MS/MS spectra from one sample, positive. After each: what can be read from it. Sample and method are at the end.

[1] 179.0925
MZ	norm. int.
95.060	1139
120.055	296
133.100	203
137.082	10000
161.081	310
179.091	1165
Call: C8H11N4O+; most likely C8H10N4O as [M+H]+. No structure assigned. (p = 0.91). Retention 1 s.
Peak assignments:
  95.060: C5H7N2+ (C3H4N2O lost)
  137.082: C6H9N4+ (C2H2O lost)
  179.091: precursor

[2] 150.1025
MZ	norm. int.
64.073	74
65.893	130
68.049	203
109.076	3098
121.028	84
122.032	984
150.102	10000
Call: The ion is C8H12N3+. (p = 0.99). Retention 8 s.
Peak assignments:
  68.049: C4H6N+ (C4H6N2 lost)
  109.076: C6H9N2+ (C2H3N lost)
  150.102: precursor

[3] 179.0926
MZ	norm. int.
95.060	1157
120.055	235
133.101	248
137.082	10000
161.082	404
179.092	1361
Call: The ion is C8H11N4O+. (p = 1.00). Retention 10 s.
Peak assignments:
  95.060: C5H7N2+ (C3H4N2O lost)
  137.082: C6H9N4+ (C2H2O lost)
  161.082: C8H9N4+ (H2O lost)
  179.092: precursor

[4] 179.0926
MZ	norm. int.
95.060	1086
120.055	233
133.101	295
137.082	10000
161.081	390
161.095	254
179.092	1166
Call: The ion is C8H11N4O+. (p = 1.00). Retention 11 s.
Peak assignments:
  95.060: C5H7N2+ (C3H4N2O lost)
  137.082: C6H9N4+ (C2H2O lost)
  179.092: precursor

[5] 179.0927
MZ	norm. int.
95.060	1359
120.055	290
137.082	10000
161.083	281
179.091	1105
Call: The ion is C8H11N4O+. (p = 1.00). Retention 18 s.
Peak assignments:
  95.060: C5H7N2+ (C3H4N2O lost)
  137.082: C6H9N4+ (C2H2O lost)
  179.091: precursor

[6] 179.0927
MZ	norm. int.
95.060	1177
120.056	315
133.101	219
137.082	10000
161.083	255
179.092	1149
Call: The ion is C8H11N4O+. (p = 1.00). Retention 20 s.
Peak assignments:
  95.060: C5H7N2+ (C3H4N2O lost)
  137.082: C6H9N4+ (C2H2O lost)
  179.092: precursor

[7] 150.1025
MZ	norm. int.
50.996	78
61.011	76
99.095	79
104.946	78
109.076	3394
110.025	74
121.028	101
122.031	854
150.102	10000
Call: The ion is C8H12N3+. (p = 0.99). Retention 22 s.
Peak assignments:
  109.076: C6H9N2+ (C2H3N lost)
  150.102: precursor

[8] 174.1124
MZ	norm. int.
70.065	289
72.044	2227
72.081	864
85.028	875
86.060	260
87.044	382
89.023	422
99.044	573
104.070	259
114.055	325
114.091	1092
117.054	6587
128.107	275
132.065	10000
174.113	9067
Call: C8H16NO3+; most likely C8H15NO3 as [M+H]+. No structure assigned. (p = 0.73). Retention 48 s.
Structure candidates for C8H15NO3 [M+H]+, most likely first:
  methyl 2-propan-2-yl-1,2-oxazolidine-5-carboxylate, COC(=O)C1CCN(C(C)C)O1 (0.17)
  not listed (0.83)
Peak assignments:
  72.044: C3H6NO+ (C5H10O2 lost)
  72.081: C4H10N+ (C4H6O3 lost)
  85.028: C4H5O2+ (C4H11NO lost)
  89.023: C3H5O3+ (C5H11N lost)
  99.044: C5H7O2+ (C3H9NO lost)
  114.091: C6H12NO+ (C2H4O2 lost)
  117.054: C5H9O3+ (C3H7N lost)
  132.065: C5H10NO3+ (C3H6 lost)
  174.113: precursor

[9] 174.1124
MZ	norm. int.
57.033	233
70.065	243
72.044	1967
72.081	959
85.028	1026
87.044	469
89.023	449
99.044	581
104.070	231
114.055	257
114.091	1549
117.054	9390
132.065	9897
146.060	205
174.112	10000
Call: C8H16NO3+; most likely C8H15NO3 as [M+H]+. No structure assigned. (p = 0.73). Retention 56 s.
Structure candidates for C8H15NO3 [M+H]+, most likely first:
  methyl 2-propan-2-yl-1,2-oxazolidine-5-carboxylate, COC(=O)C1CCN(C(C)C)O1 (0.17)
  not listed (0.83)
Peak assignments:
  72.044: C3H6NO+ (C5H10O2 lost)
  72.081: C4H10N+ (C4H6O3 lost)
  85.028: C4H5O2+ (C4H11NO lost)
  87.044: C4H7O2+ (C4H9NO lost)
  89.023: C3H5O3+ (C5H11N lost)
  99.044: C5H7O2+ (C3H9NO lost)
  114.091: C6H12NO+ (C2H4O2 lost)
  117.054: C5H9O3+ (C3H7N lost)
  132.065: C5H10NO3+ (C3H6 lost)
  174.112: precursor

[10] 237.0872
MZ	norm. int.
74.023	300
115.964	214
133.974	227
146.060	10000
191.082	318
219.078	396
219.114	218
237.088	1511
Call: The ion is C11H13N2O4+. (p = 0.99). Retention 63 s.
Structure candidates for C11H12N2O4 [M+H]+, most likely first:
  3-(3-hydroxy-2-oxo-2,3-dihydro-1H-indol-3-yl)-alanine, NC(CC1(O)C(=O)Nc2ccccc21)C(=O)O (0.34)
  O=C(O)C(Cc1c[nH]c2ccc(O)cc12)NO (0.06)
  Formylkynurenine, NC(CC(=O)c1ccccc1NC=O)C(=O)O (0.04)
  not listed (0.56)
Peak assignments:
  146.060: C9H8NO+ (C2H5NO3 lost)
  237.088: precursor

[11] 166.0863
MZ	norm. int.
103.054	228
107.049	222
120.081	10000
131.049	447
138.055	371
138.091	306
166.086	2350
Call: [M+H]+, C9H11NO2, NC(Cc1ccccc1)C(=O)O, Phenylalanine [level 2]. Belongs to Carboxylic acids and derivatives. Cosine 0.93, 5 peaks. Retention 74 s.
Peak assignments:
  103.054: C8H7+ (CH5NO2 lost)
  107.049: C7H7O+ (C2H5NO lost)
  120.081: C8H10N+ (CH2O2 lost)
  131.049: C9H7O+ (H2O + NH3 lost)
  166.086: precursor

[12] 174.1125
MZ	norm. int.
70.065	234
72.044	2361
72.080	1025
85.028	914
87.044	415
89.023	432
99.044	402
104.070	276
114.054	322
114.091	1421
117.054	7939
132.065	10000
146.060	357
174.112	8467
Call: C8H16NO3+; most likely C8H15NO3 as [M+H]+. No structure assigned. (p = 0.73). Retention 78 s.
Structure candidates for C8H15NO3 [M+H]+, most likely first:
  methyl 2-propan-2-yl-1,2-oxazolidine-5-carboxylate, COC(=O)C1CCN(C(C)C)O1 (0.17)
  not listed (0.83)
Peak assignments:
  72.044: C3H6NO+ (C5H10O2 lost)
  72.080: C4H10N+ (C4H6O3 lost)
  85.028: C4H5O2+ (C4H11NO lost)
  87.044: C4H7O2+ (C4H9NO lost)
  89.023: C3H5O3+ (C5H11N lost)
  99.044: C5H7O2+ (C3H9NO lost)
  114.091: C6H12NO+ (C2H4O2 lost)
  117.054: C5H9O3+ (C3H7N lost)
  132.065: C5H10NO3+ (C3H6 lost)
  174.112: precursor

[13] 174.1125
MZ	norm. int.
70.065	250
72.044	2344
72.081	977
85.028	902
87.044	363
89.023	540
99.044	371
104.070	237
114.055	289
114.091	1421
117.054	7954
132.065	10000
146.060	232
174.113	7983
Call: C8H16NO3+; most likely C8H15NO3 as [M+H]+. No structure assigned. (p = 0.73). Retention 79 s.
Structure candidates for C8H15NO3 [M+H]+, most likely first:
  methyl 2-propan-2-yl-1,2-oxazolidine-5-carboxylate, COC(=O)C1CCN(C(C)C)O1 (0.17)
  not listed (0.83)
Peak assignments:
  72.044: C3H6NO+ (C5H10O2 lost)
  72.081: C4H10N+ (C4H6O3 lost)
  85.028: C4H5O2+ (C4H11NO lost)
  89.023: C3H5O3+ (C5H11N lost)
  114.091: C6H12NO+ (C2H4O2 lost)
  117.054: C5H9O3+ (C3H7N lost)
  132.065: C5H10NO3+ (C3H6 lost)
  174.113: precursor

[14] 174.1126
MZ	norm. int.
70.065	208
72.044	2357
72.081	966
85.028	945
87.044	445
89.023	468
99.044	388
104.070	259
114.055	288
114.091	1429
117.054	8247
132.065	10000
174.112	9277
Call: C8H16NO3+; most likely C8H15NO3 as [M+H]+. No structure assigned. (p = 0.73). Retention 87 s.
Structure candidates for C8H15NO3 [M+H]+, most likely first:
  methyl 2-propan-2-yl-1,2-oxazolidine-5-carboxylate, COC(=O)C1CCN(C(C)C)O1 (0.17)
  not listed (0.83)
Peak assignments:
  72.044: C3H6NO+ (C5H10O2 lost)
  72.081: C4H10N+ (C4H6O3 lost)
  85.028: C4H5O2+ (C4H11NO lost)
  87.044: C4H7O2+ (C4H9NO lost)
  89.023: C3H5O3+ (C5H11N lost)
  114.091: C6H12NO+ (C2H4O2 lost)
  117.054: C5H9O3+ (C3H7N lost)
  132.065: C5H10NO3+ (C3H6 lost)
  174.112: precursor

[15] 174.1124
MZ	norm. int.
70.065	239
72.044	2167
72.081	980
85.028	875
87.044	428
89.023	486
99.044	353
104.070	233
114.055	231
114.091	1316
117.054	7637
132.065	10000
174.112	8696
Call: C8H16NO3+; most likely C8H15NO3 as [M+H]+. No structure assigned. (p = 0.73). Retention 96 s.
Structure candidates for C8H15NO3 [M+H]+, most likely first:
  methyl 2-propan-2-yl-1,2-oxazolidine-5-carboxylate, COC(=O)C1CCN(C(C)C)O1 (0.17)
  not listed (0.83)
Peak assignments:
  72.044: C3H6NO+ (C5H10O2 lost)
  72.081: C4H10N+ (C4H6O3 lost)
  85.028: C4H5O2+ (C4H11NO lost)
  87.044: C4H7O2+ (C4H9NO lost)
  89.023: C3H5O3+ (C5H11N lost)
  114.091: C6H12NO+ (C2H4O2 lost)
  117.054: C5H9O3+ (C3H7N lost)
  132.065: C5H10NO3+ (C3H6 lost)
  174.112: precursor

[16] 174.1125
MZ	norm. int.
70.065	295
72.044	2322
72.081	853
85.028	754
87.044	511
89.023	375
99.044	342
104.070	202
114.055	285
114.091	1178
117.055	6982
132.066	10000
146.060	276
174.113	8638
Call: C8H16NO3+; most likely C8H15NO3 as [M+H]+. No structure assigned. (p = 0.73). Retention 105 s.
Structure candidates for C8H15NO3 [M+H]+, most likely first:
  methyl 2-propan-2-yl-1,2-oxazolidine-5-carboxylate, COC(=O)C1CCN(C(C)C)O1 (0.17)
  not listed (0.83)
Peak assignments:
  72.044: C3H6NO+ (C5H10O2 lost)
  72.081: C4H10N+ (C4H6O3 lost)
  85.028: C4H5O2+ (C4H11NO lost)
  87.044: C4H7O2+ (C4H9NO lost)
  114.091: C6H12NO+ (C2H4O2 lost)
  117.055: C5H9O3+ (C3H7N lost)
  132.066: C5H10NO3+ (C3H6 lost)
  174.113: precursor

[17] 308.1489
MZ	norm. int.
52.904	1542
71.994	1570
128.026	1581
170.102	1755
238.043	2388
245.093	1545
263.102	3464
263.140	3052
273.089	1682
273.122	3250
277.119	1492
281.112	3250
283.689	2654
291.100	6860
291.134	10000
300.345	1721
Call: Unassigned. Retention 106 s.

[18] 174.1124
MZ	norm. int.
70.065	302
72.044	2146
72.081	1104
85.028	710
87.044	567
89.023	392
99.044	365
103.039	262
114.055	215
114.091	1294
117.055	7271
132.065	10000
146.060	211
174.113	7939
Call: C8H16NO3+; most likely C8H15NO3 as [M+H]+. No structure assigned. (p = 0.73). Retention 107 s.
Structure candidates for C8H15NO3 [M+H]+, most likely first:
  methyl 2-propan-2-yl-1,2-oxazolidine-5-carboxylate, COC(=O)C1CCN(C(C)C)O1 (0.17)
  not listed (0.83)
Peak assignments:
  72.044: C3H6NO+ (C5H10O2 lost)
  72.081: C4H10N+ (C4H6O3 lost)
  85.028: C4H5O2+ (C4H11NO lost)
  87.044: C4H7O2+ (C4H9NO lost)
  114.091: C6H12NO+ (C2H4O2 lost)
  117.055: C5H9O3+ (C3H7N lost)
  132.065: C5H10NO3+ (C3H6 lost)
  174.113: precursor

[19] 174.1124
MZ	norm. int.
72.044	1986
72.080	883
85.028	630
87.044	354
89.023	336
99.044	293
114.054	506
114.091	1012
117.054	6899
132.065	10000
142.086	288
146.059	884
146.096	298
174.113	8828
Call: C8H16NO3+; most likely C8H15NO3 as [M+H]+. No structure assigned. (p = 0.73). Retention 125 s.
Structure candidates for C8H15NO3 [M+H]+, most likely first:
  methyl 2-propan-2-yl-1,2-oxazolidine-5-carboxylate, COC(=O)C1CCN(C(C)C)O1 (0.17)
  not listed (0.83)
Peak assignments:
  72.044: C3H6NO+ (C5H10O2 lost)
  72.080: C4H10N+ (C4H6O3 lost)
  85.028: C4H5O2+ (C4H11NO lost)
  114.054: C5H8NO2+ (C3H8O lost)
  114.091: C6H12NO+ (C2H4O2 lost)
  117.054: C5H9O3+ (C3H7N lost)
  132.065: C5H10NO3+ (C3H6 lost)
  174.113: precursor

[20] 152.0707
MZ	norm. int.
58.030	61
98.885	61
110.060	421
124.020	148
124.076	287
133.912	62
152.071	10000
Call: The ion is C8H10NO2+. (p = 1.00). Retention 145 s.
Structure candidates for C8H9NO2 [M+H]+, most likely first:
  Acetaminophen, CC(=O)Nc1ccc(O)cc1 (0.16)
  not listed (0.84)
Peak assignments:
  58.030: C2H4NO+ (C6H6O lost)
  110.060: C6H8NO+ (C2H2O lost)
  124.076: C7H10NO+ (CO lost)
  152.071: precursor

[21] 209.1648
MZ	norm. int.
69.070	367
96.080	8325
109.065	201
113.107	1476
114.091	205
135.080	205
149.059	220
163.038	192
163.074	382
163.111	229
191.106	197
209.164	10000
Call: The ion is C12H21N2O+. (p = 0.99). Retention 157 s.
Structure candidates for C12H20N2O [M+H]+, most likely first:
  1-(3,4,5,6-tetrahydro-2H-azepin-7-yl)azepan-2-one, O=C1CCCCCN1C1=NCCCCC1 (0.12)
  not listed (0.88)
Peak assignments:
  69.070: C5H9+ (C7H12N2O lost)
  96.080: C6H10N+ (C6H11NO lost)
  113.107: C6H13N2+ (C6H8O lost)
  209.164: precursor

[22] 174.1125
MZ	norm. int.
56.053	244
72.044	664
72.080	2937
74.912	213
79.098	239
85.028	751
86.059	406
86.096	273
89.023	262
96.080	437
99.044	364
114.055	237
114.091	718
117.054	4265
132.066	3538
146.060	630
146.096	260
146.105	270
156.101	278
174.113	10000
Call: C8H16NO3+; most likely C8H15NO3 as [M+H]+. No structure assigned. (p = 0.71). Retention 162 s.
Structure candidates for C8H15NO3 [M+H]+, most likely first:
  methyl 2-propan-2-yl-1,2-oxazolidine-5-carboxylate, COC(=O)C1CCN(C(C)C)O1 (0.16)
  not listed (0.84)
Peak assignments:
  72.044: C3H6NO+ (C5H10O2 lost)
  72.080: C4H10N+ (C4H6O3 lost)
  85.028: C4H5O2+ (C4H11NO lost)
  86.059: C4H8NO+ (C4H8O2 lost)
  86.096: C5H12N+ (C3H4O3 lost)
  89.023: C3H5O3+ (C5H11N lost)
  96.080: C6H10N+ (C2H6O3 lost)
  99.044: C5H7O2+ (C3H9NO lost)
  114.055: C5H8NO2+ (C3H8O lost)
  114.091: C6H12NO+ (C2H4O2 lost)
  117.054: C5H9O3+ (C3H7N lost)
  132.066: C5H10NO3+ (C3H6 lost)
  156.101: C8H14NO2+ (H2O lost)
  174.113: precursor

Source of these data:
Source given for the study: environmental samples
Instrument: Q Exactive
Preparation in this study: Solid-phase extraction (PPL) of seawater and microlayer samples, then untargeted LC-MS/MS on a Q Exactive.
Run details: material: sea surface microlayer; extract: solid-phase extraction (PPL); setting: seaspray mesocosm
Dataset: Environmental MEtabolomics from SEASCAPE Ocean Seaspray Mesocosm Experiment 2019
